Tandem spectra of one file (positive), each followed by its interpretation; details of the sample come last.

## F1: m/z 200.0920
(200.0918,100) <C9H14NO4+ (precursor)>; (182.0815,92) <C9H12NO3+ (H2O lost)>; (164.0708,20) <C9H10NO2+ (2 H2O lost)>; (154.0865,65) <C8H12NO2+ (CH2O2 lost)>; (140.0708,97) <C7H10NO2+ (C2H4O2 lost)>; (138.0914,5) <C8H12NO+ (CH2O3 lost)>; (136.0759,60) <C8H10NO+ (CH2O2 + H2O lost)>; (128.0705,5) <C6H10NO2+ (C3H4O2 lost)>; (122.0602,47) <C7H8NO+ (C2H6O3 lost)>; (112.0757,7) <C6H10NO+ (C3H4O3 lost)>; (110.0601,6) <C6H8NO+ (C3H6O3 lost)>; (108.0810,8) <C7H10N+ (C2H4O4 lost)>; (86.0966,12) <C5H12N+>; (72.0811,6) <C4H10N+>.
Result: The ion is C9H14NO4+. Estimated probability 1.00. RT 0.5 min.

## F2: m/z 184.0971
(184.0968,18) <C9H14NO3+ (precursor)>; (178.9697,11); (166.0864,32) <C9H12NO2+ (H2O lost)>; (166.0503,5); (138.0915,100) <C8H12NO+ (CH2O2 lost)>; (137.0711,11); (124.0760,7) <C7H10NO+ (C2H4O2 lost)>; (110.0966,6) <C7H12N+ (C2H2O3 lost)>; (102.0915,20) <C5H12NO+ (C4H2O2 lost)>; (101.0598,26) <C5H9O2+ (C4H5NO lost)>; (86.0966,9) <C5H12N+ (C4H2O3 lost)>; (84.0446,31) <C4H6NO+>; (83.0494,6) <C5H7O+>; (55.0548,14) <C4H7+>.
Result: The ion is C9H14NO3+. Estimated probability 1.00. RT 0.6 min.

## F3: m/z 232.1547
(232.1544,100) <C11H22NO4+ (precursor)>; (214.1438,25) <C11H20NO3+ (H2O lost)>; (214.1076,43); (186.1127,50) <C9H16NO3+ (C2H6O lost)>; (168.1020,21) <C9H14NO2+ (C2H8O2 lost)>; (160.0973,77) <C7H14NO3+ (C4H8O lost)>; (142.0869,39) <C7H12NO2+ (C4H10O2 lost)>; (130.0861,18) <C6H12NO2+>; (112.0759,22) <C6H10NO+>; (101.0598,31) <C5H9O2+>; (100.0756,27) <C5H10NO+>; (86.0967,36) <C5H12N+>; (84.0809,21) <C5H10N+>; (72.0812,18) <C4H10N+>.
Result: The ion is C11H22NO4+. Estimated probability 0.99. RT 0.5 min.

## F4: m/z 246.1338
(246.1332,100) <C11H20NO5+ (precursor)>; (228.1228,46) <C11H18NO4+ (H2O lost)>; (210.1121,11) <C11H16NO3+ (2 H2O lost)>; (200.1283,59) <C10H18NO3+ (CH2O2 lost)>; (182.1173,21) <C10H16NO2+ (CH2O2 + H2O lost)>; (133.0608,11); (131.0579,12); (130.0864,24) <C6H12NO2+>; (128.0707,18) <C6H10NO2+>; (101.0599,14) <C5H9O2+>; (86.0966,74) <C5H12N+>; (84.0810,22) <C5H10N+>; (72.0812,31) <C4H10N+>; (70.0655,18) <C4H8N+>.
Result: The ion is C11H20NO5+. Class: Carboxylic acids and derivatives. Estimated probability 1.00. RT 0.3 min.

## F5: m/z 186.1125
(186.1124,100) <C9H16NO3+ (precursor)>; (175.9862,4); (168.1019,18) <C9H14NO2+ (H2O lost)>; (168.0654,4); (158.9722,4); (157.9756,5); (140.1070,7) <C8H14NO+ (CH2O2 lost)>; (140.0705,4) <C7H10NO2+ (C2H6O lost)>; (138.0549,4) <C7H8NO2+ (C2H8O lost)>; (126.0914,9) <C7H12NO+ (C2H4O2 lost)>; (122.0602,5) <C7H8NO+ (C2H8O2 lost)>; (116.0707,12) <C5H10NO2+ (C4H6O lost)>; (84.0810,5) <C5H10N+>; (70.0655,10) <C4H8N+>.
Result: The ion is C9H16NO3+. Estimated probability 1.00. RT 0.3 min.

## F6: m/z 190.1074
(190.1073,100) <C8H16NO4+ (precursor)>; (172.0970,22) <C8H14NO3+ (H2O lost)>; (154.0865,13) <C8H12NO2+ (2 H2O lost)>; (144.1021,76) <C7H14NO2+ (CH2O2 lost)>; (130.0864,57) <C6H12NO2+ (C2H4O2 lost)>; (126.0915,33) <C7H12NO+ (CH2O2 + H2O lost)>; (112.0758,40) <C6H10NO+ (C2H6O3 lost)>; (101.0598,39) <C5H9O2+ (C3H7NO2 lost)>; (100.0758,17) <C5H10NO+ (C3H6O3 lost)>; (90.0550,12) <C3H8NO2+>; (87.0442,15) <C4H7O2+>; (84.0810,33) <C5H10N+>; (72.0812,27) <C4H10N+>; (55.0549,13) <C4H7+>.
Result: The ion is C8H16NO4+. Class: Carboxylic acids and derivatives. Estimated probability 1.00. RT 0.3 min.

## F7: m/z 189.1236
(189.1252,3) <C8H17N2O3+ (precursor)>; (144.0448,4); (143.1182,45) <C7H15N2O+ (CH2O2 lost)>; (133.1049,2); (132.1021,62) <C6H14NO2+ (C2H3NO lost)>; (130.1226,3); (92.1191,2); (91.8676,3); (86.0966,100) <C5H12N+>.
Result: Ion C8H17N2O3+, likely [M+H]+ of C8H16N2O3; structure open. Class: Carboxylic acids and derivatives. Estimated probability 0.97. RT 0.6 min.
Candidates for C8H16N2O3 [M+H]+, with the chance of each: Gly-Ile, CCC(C)C(NC(=O)CN)C(=O)O (0.15); Gly-Leu, CC(C)CC(NC(=O)CN)C(=O)O (0.12); not listed (0.73)

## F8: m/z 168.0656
(168.0656,100) <C8H10NO3+ (precursor)>; (158.9723,2); (157.9756,3); (150.0908,2); (150.0552,28) <C8H8NO2+ (H2O lost)>; (149.0707,2); (140.0707,1) <C7H10NO2+ (CO lost)>; (138.0550,4) <C7H8NO2+ (CH2O lost)>; (126.0552,2) <C6H8NO2+ (C2H2O lost)>; (124.0393,2) <C6H6NO2+ (C2H4O lost)>; (122.0601,9) <C7H8NO+ (CH2O2 lost)>; (109.0761,2); (96.0445,20) <C5H6NO+ (C3H4O2 lost)>; (73.0288,2) <C3H5O2+ (C5H5NO lost)>.
Result: The ion is C8H10NO3+. Estimated probability 0.98. RT 0.3 min.

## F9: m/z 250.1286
(250.1287,39) <C10H20NO6+ (precursor)>; (236.9414,9); (232.1183,100) <C10H18NO5+ (H2O lost)>; (214.1076,35) <C10H16NO4+ (2 H2O lost)>; (204.1233,13) <C9H18NO4+ (CH2O2 lost)>; (196.0972,19) <C10H14NO3+ (3 H2O lost)>; (186.1127,46) <C9H16NO3+ (CH2O2 + H2O lost)>; (168.1019,9) <C9H14NO2+ (CH6O4 lost)>; (136.0621,7); (130.0863,10) <C6H12NO2+>; (101.0599,12) <C5H9O2+>; (100.0758,10) <C5H10NO+>; (84.0809,9) <C5H10N+>; (72.0812,9) <C4H10N+>.
Result: Ion C10H20NO6+, likely [M+H]+ of C10H19NO6; structure open. Estimated probability 0.93. RT 0.3 min.
Candidates for C10H19NO6 [M+H]+, with the chance of each: CC(C)C(NCC1(O)OCC(O)C1O)C(=O)O (in silico) (0.12); CC(C)C(NCC(=O)C(O)C(O)CO)C(=O)O (0.08); not listed (0.80)

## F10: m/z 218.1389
(218.1387,100) <C10H20NO4+ (precursor)>; (200.1283,52) <C10H18NO3+ (H2O lost)>; (182.1175,10) <C10H16NO2+ (2 H2O lost)>; (172.9527,8); (158.1178,96) <C8H16NO2+ (C2H4O2 lost)>; (140.1071,16) <C8H14NO+ (C2H6O3 lost)>; (118.0863,13) <C5H12NO2+>; (101.0599,34) <C5H9O2+>; (100.0757,11) <C5H10NO+>; (98.0966,9) <C6H12N+>; (86.0966,11) <C5H12N+>; (84.0811,7) <C5H10N+>; (74.0604,13) <C3H8NO+>; (55.0548,8) <C4H7+>.
Result: The ion is C10H20NO4+. Estimated probability 1.00. RT 0.4 min.

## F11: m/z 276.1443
(276.1450,100) <C12H22NO6+ (precursor)>; (258.1337,42) <C12H20NO5+ (H2O lost)>; (230.1389,50) <C11H20NO4+ (CH2O2 lost)>; (216.1233,66) <C10H18NO4+ (C2H4O2 lost)>; (212.1280,14) <C11H18NO3+ (CH2O2 + H2O lost)>; (168.0658,15); (144.0657,19) <C6H10NO3+>; (138.0914,19) <C8H12NO+>; (138.0551,87) <C7H8NO2+>; (132.1020,17) <C6H14NO2+>; (126.0551,31) <C6H8NO2+>; (88.0395,14) <C3H6NO2+>; (86.0966,28) <C5H12N+>; (84.0447,16) <C4H6NO+>.
Result: The ion is C12H22NO6+. Class: Carboxylic acids and derivatives. Estimated probability 1.00. RT 0.4 min.
Candidates for C12H23NO7 [M+H-H2O]+, with the chance of each: CC(C)CC(NC(C=O)C(O)C(O)C(O)CO)C(=O)O (0.25); CC(C)CC(NCC(=O)C(O)C(O)C(O)CO)C(=O)O (0.06); not listed (0.69)

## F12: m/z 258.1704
(258.1705,100) <C13H24NO4+ (precursor)>; (240.1598,14) <C13H22NO3+ (H2O lost)>; (200.1289,12) <C10H18NO3+ (C3H6O lost)>; (194.0812,15); (174.1129,22) <C8H16NO3+ (C5H8O lost)>; (146.0927,10); (128.0706,16) <C6H10NO2+>; (122.0712,10); (116.0706,12) <C5H10NO2+>; (101.0599,16) <C5H9O2+>; (100.0759,14) <C5H10NO+>; (84.0809,13) <C5H10N+>; (70.0655,16) <C4H8N+>; (57.0342,11) <C3H5O+>.
Result: The ion is C13H24NO4+. Estimated probability 0.93. RT 0.5 min.

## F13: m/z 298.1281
(298.1299,42) <C14H20NO6+ (precursor)>; (280.1182,87) <C14H18NO5+ (H2O lost)>; (262.1077,86) <C14H16NO4+ (2 H2O lost)>; (252.1232,19) <C13H18NO4+ (CH2O2 lost)>; (234.1129,100) <C13H16NO3+ (CH2O2 + H2O lost)>; (216.1025,16) <C13H14NO2+ (CH6O4 lost)>; (198.0923,15) <C13H12NO+>; (178.0865,14) <C10H12NO2+>; (132.0811,39) <C9H10N+>; (130.0866,19) <C6H12NO2+>; (120.0809,49) <C8H10N+>; (101.0600,18) <C5H9O2+>; (91.0545,20) <C7H7+>; (84.0810,14) <C5H10N+>.
Result: Ion C14H20NO6+, likely [M+H]+ of C14H19NO6; structure open. Class: Carboxylic acids and derivatives. Estimated probability 0.95. RT 0.5 min.
Candidates for C14H19NO6 [M+H]+, with the chance of each: O=C(O)C(Cc1ccccc1)NCC1(O)OCC(O)C1O (0.24); O=C(O)C(Cc1ccccc1)NCC(=O)C(O)C(O)CO (0.19); not listed (0.57)

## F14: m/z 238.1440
(238.1442,100) <C13H20NO3+ (precursor)>; (220.0972,6); (192.1028,5) <C11H14NO2+ (C2H6O lost)>; (179.0702,10) <C10H11O3+ (C3H9N lost)>; (161.0601,5) <C10H9O2+ (C3H11NO lost)>; (138.0915,39) <C8H12NO+>; (138.0548,8) <C7H8NO2+>; (120.0812,13) <C8H10N+>; (116.0708,7) <C5H10NO2+>; (102.0913,4) <C5H12NO+>; (101.0599,27) <C5H9O2+>; (83.0494,10) <C5H7O+>; (70.0656,5) <C4H8N+>; (55.0548,17) <C4H7+>.
Result: The ion is C13H20NO3+. Estimated probability 0.98. RT 0.5 min.
Candidates for C13H19NO3 [M+H]+, with the chance of each: 7-Angelylretronecine, CC=C(C)C(=O)OC1CCN2CC=C(CO)C12 (0.07); CC=C(C)C(=O)OCC1=CCC2CCC(O)N12 (0.04); not listed (0.89)

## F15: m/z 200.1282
(200.1281,100) <C10H18NO3+ (precursor)>; (182.1164,11); (182.0947,10) <C10H14O3+•>; (182.0785,10); (181.0970,10); (154.1225,9) <C9H16NO+ (CH2O2 lost)>; (154.0977,10); (154.0863,14) <C8H12NO2+ (C2H6O lost)>; (140.0708,10) <C7H10NO2+ (C3H8O lost)>; (128.1075,7) <C7H14NO+ (C3H4O2 lost)>; (98.0965,17) <C6H12N+>; (86.0965,7) <C5H12N+>; (84.0810,9) <C5H10N+>; (70.0654,8) <C4H8N+>.
Result: The ion is C10H18NO3+. Estimated probability 0.99. RT 0.4 min.

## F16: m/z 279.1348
(279.1350,50) <C14H19N2O4+ (precursor)>; (262.1074,17) <C14H16NO4+ (NH3 lost)>; (261.1237,13); (234.1134,25) <C13H16NO3+ (CH3NO lost)>; (233.1325,8); (215.1397,35); (169.1336,11); (141.1025,14); (136.0759,97) <C8H10NO+>; (120.0811,8) <C8H10N+>; (116.0708,100) <C5H10NO2+>; (74.0606,15); (70.0656,20) <C4H8N+>; (56.0501,8).
Result: Level 3: C14H18N2O4 | [M+H]+ | tyrosyl-proline or isomer | NC(Cc1ccc(O)cc1)C(=O)N1CCCC1C(=O)O. Belongs to Carboxylic acids and derivatives. RT 0.6 min.

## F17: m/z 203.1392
(203.1383,7) <C9H19N2O3+ (precursor)>; (198.0013,7); (186.1126,8) <C9H16NO3+ (NH3 lost)>; (179.9910,17); (157.0766,5); (144.1022,26) <C7H14NO2+ (C2H5NO lost)>; (142.0867,10) <C7H12NO2+ (C2H7NO lost)>; (130.0866,16) <C6H12NO2+ (C3H7NO lost)>; (126.0915,6) <C7H12NO+ (C2H7NO2 lost)>; (112.0759,8) <C6H10NO+ (C3H9NO2 lost)>; (102.0915,12) <C5H12NO+>; (101.0599,9) <C5H9O2+>; (86.0967,100) <C5H12N+>; (84.0810,9) <C5H10N+>.
Result: The ion is C9H19N2O3+. Estimated probability 0.99. RT 0.4 min.

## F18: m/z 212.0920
(212.0916,81) <C10H14NO4+ (precursor)>; (195.0838,6); (194.0811,100) <C10H12NO3+ (H2O lost)>; (193.9302,6); (188.9247,5); (176.0710,6) <C10H10NO2+ (2 H2O lost)>; (170.9142,3); (168.0657,4) <C8H10NO3+ (C2H4O lost)>; (166.0863,13) <C9H12NO2+ (CH2O2 lost)>; (152.0707,11) <C8H10NO2+ (C2H4O2 lost)>; (126.0552,7) <C6H8NO2+ (C4H6O2 lost)>; (116.0709,4) <C5H10NO2+ (C5H4O2 lost)>; (87.0443,7) <C4H7O2+>; (70.0656,16) <C4H8N+>.
Result: Ion C10H14NO4+, likely [M+H]+ of C10H13NO4; structure open. Estimated probability 0.90. RT 0.4 min.
Candidates for C10H13NO4 [M+H]+, with the chance of each: 4-[2-formyl-5-(hydroxymethyl)pyrrol-1-yl]butanoic acid, O=Cc1ccc(CO)n1CCCC(=O)O (0.31); not listed (0.69)

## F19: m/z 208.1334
(208.1335,100) <C12H18NO2+ (precursor)>; (192.0656,5); (181.0973,3); (166.0867,4) <C9H12NO2+ (C3H6 lost)>; (164.0709,5) <C9H10NO2+ (C3H8 lost)>; (162.0919,5) <C10H12NO+ (C2H6O lost)>; (162.0552,5); (149.0599,8) <C9H9O2+ (C3H9N lost)>; (122.0604,3) <C7H8NO+ (C5H10O lost)>; (108.0809,63) <C7H10N+>; (101.0599,30) <C5H9O2+>; (83.0496,9) <C5H7O+>; (59.0496,4) <C3H7O+>; (55.0547,15) <C4H7+>.
Result: The ion is C12H18NO2+. Estimated probability 1.00. RT 0.5 min.

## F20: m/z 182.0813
(182.0813,50) <C9H12NO3+ (precursor)>; (176.9841,3); (165.0548,35) <C9H9O3+ (NH3 lost)>; (164.0708,6); (158.9725,4); (147.0442,17) <C9H7O2+ (H2O + NH3 lost)>; (138.0551,4); (137.0794,4); (136.0759,100) <C8H10NO+ (CH2O2 lost)>; (123.0442,36) <C7H7O2+ (C2H5NO lost)>; (119.0493,21) <C8H7O+ (CH5NO2 lost)>; (96.0445,44); (91.0544,7) <C7H7+ (C2H5NO3 lost)>; (87.0442,40).
Result: Tentative: Tyrosine (C9H11NO3, [M+H]+), c1cc(CC(N)C(=O)O)ccc1O, or a close isomer. Class: Organic acids and derivatives / Carboxylic acids and derivatives. RT 0.4 min.

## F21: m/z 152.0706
(152.0708,100) <C8H10NO2+ (precursor)>; (135.0302,2); (134.0601,20) <C8H8NO+ (H2O lost)>; (130.0170,1); (129.0208,2); (128.0455,4); (128.0194,1); (124.0758,4) <C7H10NO+ (CO lost)>; (110.0350,10); (108.0807,3) <C7H10N+ (CO2 lost)>; (107.0606,2); (106.0652,3) <C7H8N+ (CH2O2 lost)>; (80.0497,2) <C5H6N+ (C3H4O2 lost)>; (79.0545,1) <C6H7+ (C2H3NO2 lost)>.
Result: The ion is C8H10NO2+. Estimated probability 1.00. RT 0.3 min.
Candidates for C8H11NO3 [M+H-H2O]+, with the chance of each: pyridoxine, Cc1ncc(CO)c(CO)c1O (0.30); not listed (0.70)

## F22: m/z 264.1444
(264.1446,11) <C11H22NO6+ (precursor)>; (246.1340,63) <C11H20NO5+ (H2O lost)>; (228.1234,52) <C11H18NO4+ (2 H2O lost)>; (218.1390,22) <C10H20NO4+ (CH2O2 lost)>; (201.1327,6); (200.1283,100) <C10H18NO3+ (CH2O2 + H2O lost)>; (182.1177,20) <C10H16NO2+ (CH6O4 lost)>; (166.0726,19); (144.1020,7) <C7H14NO2+>; (132.1022,5) <C6H14NO2+>; (131.0579,13); (98.0967,6) <C6H12N+>; (88.0395,11) <C3H6NO2+>; (86.0966,27) <C5H12N+>.
Result: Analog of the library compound (CC(C)CC(NC(C=O)C(O)C(O)C(O)CO)C(=O)O); mass difference -30.0106, -CH2O. That gives C11H21NO6 ([M+H]+). The scaffold is a hypothesis. RT 0.4 min.

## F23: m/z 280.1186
(280.1190,100) <C14H18NO5+ (precursor)>; (262.1080,72) <C14H16NO4+ (H2O lost)>; (234.1126,95) <C13H16NO3+ (CH2O2 lost)>; (216.1024,22) <C13H14NO2+ (CH2O2 + H2O lost)>; (156.1021,35) <C8H14NO2+>; (156.0816,21) <C11H10N+>; (138.0913,21) <C8H12NO+>; (132.0810,29) <C9H10N+>; (131.0581,23); (130.0653,21) <C9H8N+>; (128.0708,32) <C6H10NO2+>; (120.0809,78) <C8H10N+>; (91.0545,26) <C7H7+>; (70.0656,33) <C4H8N+>.
Result: The ion is C14H18NO5+. Class: Carboxylic acids and derivatives. Estimated probability 0.99. RT 0.5 min.

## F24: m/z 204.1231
(204.1229,74) <C9H18NO4+ (precursor)>; (186.1126,19) <C9H16NO3+ (H2O lost)>; (186.0759,7); (168.1022,6) <C9H14NO2+ (2 H2O lost)>; (158.1178,6) <C8H16NO2+ (CH2O2 lost)>; (158.0814,8) <C7H12NO3+ (C2H6O lost)>; (144.1021,100) <C7H14NO2+ (C2H4O2 lost)>; (126.0915,23) <C7H12NO+ (C2H6O3 lost)>; (126.0551,6) <C6H8NO2+ (C3H10O2 lost)>; (104.0707,8) <C4H10NO2+>; (101.0599,20) <C5H9O2+>; (87.0442,7) <C4H7O2+>; (86.0966,13) <C5H12N+>; (84.0810,6) <C5H10N+>.
Result: The ion is C9H18NO4+. Estimated probability 1.00. RT 0.4 min.

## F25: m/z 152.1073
(152.1072,13) <C9H14NO+ (precursor)>; (125.0710,2); (118.0734,3); (117.0700,57) <C9H9+ (H2O + NH3 lost)>; (111.9686,3); (110.0353,4); (109.0762,9); (107.0495,2); (105.0703,4) <C8H9+ (CH5NO lost)>; (92.0580,4); (91.0544,100) <C7H7+ (C2H7NO lost)>.
Result: The ion is C9H14NO+. Class: Benzene and substituted derivatives. Estimated probability 1.00. RT 0.6 min.

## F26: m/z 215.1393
(215.1394,58) <C10H19N2O3+ (precursor)>; (198.1260,5); (197.0922,5); (179.0816,4); (156.1019,5); (152.0710,4); (116.0708,100) <C5H10NO2+ (C5H9NO lost)>; (101.0599,7); (100.0757,5); (98.0966,6); (86.0966,4) <C5H12N+>; (72.0812,54) <C4H10N+>; (70.0656,58) <C4H8N+>; (55.0548,4) <C4H7+>.
Result: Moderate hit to Valylproline, CC(C)C(N)C(=O)N1CCCC1C(=O)O; C10H18N2O3 as [M+H]+. The formula is firmer than the structure. Class: Carboxylic acids and derivatives. RT 0.4 min.

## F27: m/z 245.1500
(245.1500,100) <C11H21N2O4+ (precursor)>; (228.1232,8) <C11H18NO4+ (NH3 lost)>; (200.1283,17) <C10H18NO3+ (CH3NO lost)>; (182.1178,4) <C10H16NO2+ (CH5NO2 lost)>; (145.0971,4) <C6H13N2O2+>; (131.0581,5); (118.0864,16) <C5H12NO2+>; (101.0599,16) <C5H9O2+>; (100.0758,31) <C5H10NO+>; (86.0967,5) <C5H12N+>; (84.0812,2) <C5H10N+>; (83.0495,2) <C5H7O+>; (70.0655,2) <C4H8N+>; (55.0548,4) <C4H7+>.
Result: The ion is C11H21N2O4+. Class: Carboxylic acids and derivatives. Estimated probability 1.00. RT 0.5 min.

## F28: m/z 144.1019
(144.1021,84) <C7H14NO2+ (precursor)>; (126.0915,3); (122.0193,9); (101.0601,2); (100.0759,4); (98.0966,27) <C6H12N+ (CH2O2 lost)>; (98.0602,8) <C5H8NO+ (C2H6O lost)>; (97.0763,2); (85.0842,3); (84.0810,100) <C5H10N+ (C2H4O2 lost)>; (72.0812,4); (70.0655,7) <C4H8N+ (C3H6O2 lost)>; (56.0500,2).
Result: The ion is C7H14NO2+. Estimated probability 1.00. RT 0.4 min.

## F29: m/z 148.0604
(148.0604,6) <C5H10NO4+ (precursor)>; (130.0864,19); (130.0500,24) <C5H8NO3+ (H2O lost)>; (120.0116,5); (112.0757,5); (102.0551,31) <C4H8NO2+ (CH2O2 lost)>; (88.0758,6); (88.0394,7); (87.0442,6); (85.0843,3); (84.0810,45); (84.0446,100) <C4H6NO+ (CH2O2 + H2O lost)>; (74.0062,4); (56.0500,3) <C3H6N+ (C2H4O4 lost)>.
Result: Formula C5H9NO4, ion [M+H]+. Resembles glutamic acid (NC(CCC(=O)O)C(=O)O) but not peak for peak; possibly an isomer. Class: Organic acids and derivatives > Carboxylic acids and derivatives. RT 0.3 min.

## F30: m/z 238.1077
(238.1079,100) <C12H16NO4+ (precursor)>; (220.0965,10) <C12H14NO3+ (H2O lost)>; (219.0773,6); (193.0970,5); (192.0650,8) <C10H10NO3+ (C2H6O lost)>; (152.0711,13) <C8H10NO2+ (C4H6O2 lost)>; (146.0601,13) <C9H8NO+ (C3H8O3 lost)>; (138.0551,67) <C7H8NO2+>; (110.0602,5) <C6H8NO+>; (108.0812,9) <C7H10N+>; (101.0599,37) <C5H9O2+>; (87.0442,11) <C4H7O2+>; (83.0493,11) <C5H7O+>; (55.0548,21) <C4H7+>.
Result: The ion is C12H16NO4+. Estimated probability 1.00. RT 0.4 min.

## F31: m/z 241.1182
(241.1187,100) <C11H17N2O4+ (precursor)>; (223.1083,9) <C11H15N2O3+ (H2O lost)>; (196.0969,5) <C10H14NO3+ (CH3NO lost)>; (195.1119,8); (194.0813,6) <C10H12NO3+ (CH5NO lost)>; (182.0397,19); (152.0710,24) <C8H10NO2+ (C3H7NO2 lost)>; (141.0658,7) <C6H9N2O2+>; (140.0706,5) <C7H10NO2+>; (140.0342,9) <C6H6NO3+>; (101.0599,16) <C5H9O2+>; (87.0442,6) <C4H7O2+>; (70.0654,6) <C4H8N+>; (55.0549,8) <C4H7+>.
Result: The ion is C11H17N2O4+. Estimated probability 0.91. RT 0.4 min.

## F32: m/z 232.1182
(232.1182,100) <C10H18NO5+ (precursor)>; (214.1075,50) <C10H16NO4+ (H2O lost)>; (204.1234,12) <C9H18NO4+ (CO lost)>; (196.0970,15) <C10H14NO3+ (2 H2O lost)>; (186.1126,91) <C9H16NO3+ (CH2O2 lost)>; (172.0968,9) <C8H14NO3+ (C2H4O2 lost)>; (168.1022,28) <C9H14NO2+ (CH2O2 + H2O lost)>; (150.0915,10) <C9H12NO+ (CH6O4 lost)>; (131.0579,15); (128.0707,8) <C6H10NO2+>; (101.0598,9) <C5H9O2+>; (100.0758,8) <C5H10NO+>; (84.0810,13) <C5H10N+>; (72.0811,29) <C4H10N+>.
Result: The ion is C10H18NO5+. Class: Carboxylic acids and derivatives. Estimated probability 0.99. RT 0.3 min.

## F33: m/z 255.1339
(255.1346,100) <C12H19N2O4+ (precursor)>; (237.1243,8) <C12H17N2O3+ (H2O lost)>; (237.0880,10); (236.9414,15); (209.0937,7); (169.0972,10) <C8H13N2O2+ (C4H6O2 lost)>; (155.0819,8) <C7H11N2O2+>; (152.0702,6) <C8H10NO2+>; (139.0503,31) <C6H7N2O2+>; (138.0553,9) <C7H8NO2+>; (112.0759,7) <C6H10NO+>; (101.0598,14) <C5H9O2+>; (87.0443,13) <C4H7O2+>; (55.0548,7) <C4H7+>.
Result: The ion is C12H19N2O4+. Estimated probability 0.92. RT 0.4 min.

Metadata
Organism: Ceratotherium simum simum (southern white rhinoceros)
Mass spectrometer: Q Exactive
Preparation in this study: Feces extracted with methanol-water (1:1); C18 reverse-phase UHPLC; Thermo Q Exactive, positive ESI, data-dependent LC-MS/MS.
Material: feces
Extract: methanol-water (1:1)
Method: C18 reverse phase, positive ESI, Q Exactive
Sex: female
Setting: zoo
Health: healthy
Latitude and longitude as deposited: 32.88 N, 117.23 W
Title: SD Zoo - Rhino fecal samples 2019
Repository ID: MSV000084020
